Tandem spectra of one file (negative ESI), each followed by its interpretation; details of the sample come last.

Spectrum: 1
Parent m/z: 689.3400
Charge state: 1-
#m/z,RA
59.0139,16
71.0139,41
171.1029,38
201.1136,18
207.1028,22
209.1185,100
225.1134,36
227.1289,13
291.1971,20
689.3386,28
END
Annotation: Ion formula probably C33H53O15-. Confidence 0.81. Energy setting: 27.5.
Annotated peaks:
- 59.0139 = C2H3O2-
- 71.0139 = C3H3O2-
- 171.1029 = C9H15O3-
- 201.1136 = C10H17O4-
- 207.1028 = C12H15O3-
- 209.1185 = C12H17O3-
- 225.1134 = C12H17O4-
- 227.1289 = C12H19O4-
- 291.1971 = C18H27O3-
- 689.3386 = C33H53O15- precursor

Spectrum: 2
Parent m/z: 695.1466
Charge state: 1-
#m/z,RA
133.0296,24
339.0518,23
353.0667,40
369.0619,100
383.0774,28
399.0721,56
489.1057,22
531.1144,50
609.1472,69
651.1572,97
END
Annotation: C30H31O19-; most likely C30H32O19 as [M-H]-. No structure assigned. Confidence 0.97. Energy setting: 27.5.
Chance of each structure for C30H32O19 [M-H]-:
- O=C(O)CC(=O)OCC1OC(c2c(O)c(C3OC(CO)C(O)C(O)C3O)c3oc(-c4ccc(O)c(O)c4)cc(=O)c3c2O)C(O)C(O)C1O (0.10)
- O=C(O)CC(=O)OCC1OC(c2c(O)c(C3OC(CO)C(O)C(O)C3O)c(O)c3c(=O)cc(-c4ccc(O)c(O)c4)oc23)C(O)C(O)C1O (in silico) (0.03)
- none of these (0.87)
Annotated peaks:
- 133.0296 = C8H5O2-
- 339.0518 = C18H11O7-
- 353.0667 = C19H13O7-
- 369.0619 = C19H13O8-
- 383.0774 = C20H15O8-
- 399.0721 = C20H15O9-
- 489.1057 = C23H21O12-
- 531.1144 = C25H23O13-
- 609.1472 = C27H29O16-
- 651.1572 = C29H31O17-

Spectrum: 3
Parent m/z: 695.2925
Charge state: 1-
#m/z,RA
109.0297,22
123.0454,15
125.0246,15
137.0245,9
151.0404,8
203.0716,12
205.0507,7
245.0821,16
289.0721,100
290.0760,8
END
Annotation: Level 4: C34H47O15-. Energy setting: 27.5.
Annotated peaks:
- 109.0297 = C6H5O2-
- 123.0454 = C7H7O2-
- 125.0246 = C6H5O3-
- 137.0245 = C7H5O3-
- 151.0404 = C8H7O3-
- 203.0716 = C12H11O3-
- 205.0507 = C11H9O4-
- 245.0821 = C14H13O4-
- 289.0721 = C15H13O6-

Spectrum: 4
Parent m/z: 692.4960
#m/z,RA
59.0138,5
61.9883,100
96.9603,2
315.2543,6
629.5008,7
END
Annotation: Not annotated. Energy setting: 27.5.

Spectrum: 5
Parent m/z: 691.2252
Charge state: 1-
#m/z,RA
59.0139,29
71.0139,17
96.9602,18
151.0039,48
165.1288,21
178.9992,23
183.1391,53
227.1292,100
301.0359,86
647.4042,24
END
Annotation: Formula C33H40O16 ([M-H]-), rings plus double bonds: 14. No structure assigned. Energy setting: 27.5.
Annotated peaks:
- 59.0139 = C2H3O2-
- 71.0139 = C3H3O2-
- 165.1288 = C11H17O-
- 183.1391 = C11H19O2-
- 227.1292 = C12H19O4-
- 301.0359 = C15H9O7-

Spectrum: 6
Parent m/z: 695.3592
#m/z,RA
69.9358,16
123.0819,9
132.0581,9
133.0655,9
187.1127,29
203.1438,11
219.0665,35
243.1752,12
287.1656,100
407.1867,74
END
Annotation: Not annotated. Energy setting: 27.5.

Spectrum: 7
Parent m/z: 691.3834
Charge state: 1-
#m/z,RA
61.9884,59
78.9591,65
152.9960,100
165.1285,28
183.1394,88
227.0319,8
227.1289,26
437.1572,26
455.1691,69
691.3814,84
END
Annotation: The ion is C34H60O12P-. Likely class: Glycerophospholipids. Confidence 1.00. Energy setting: 27.5.
Annotated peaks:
- 78.9591 = O3P-
- 152.9960 = C3H6O5P-
- 165.1285 = C11H17O-
- 183.1394 = C11H19O2-
- 227.1289 = C12H19O4-
- 455.1691 = C18H32O11P-
- 691.3814 = C34H60O12P- precursor

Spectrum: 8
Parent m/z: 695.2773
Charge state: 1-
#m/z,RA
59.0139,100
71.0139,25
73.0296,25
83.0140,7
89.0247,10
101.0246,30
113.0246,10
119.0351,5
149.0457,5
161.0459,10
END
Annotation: The ion is C30H47O18-. Confidence 0.95. Energy setting: 27.5.
Annotated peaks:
- 59.0139 = C2H3O2-
- 71.0139 = C3H3O2-
- 73.0296 = C3H5O2-
- 83.0140 = C4H3O2-
- 89.0247 = C3H5O3-
- 101.0246 = C4H5O3-
- 113.0246 = C5H5O3-
- 119.0351 = C4H7O4-
- 149.0457 = C5H9O5-
- 161.0459 = C6H9O5-

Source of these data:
Study organism: Rhynchosia volubilis
MS platform: Q Exactive
Dataset: Reference metabolome of Rhynchosia volubilis, several tissues, redundant spectra removed
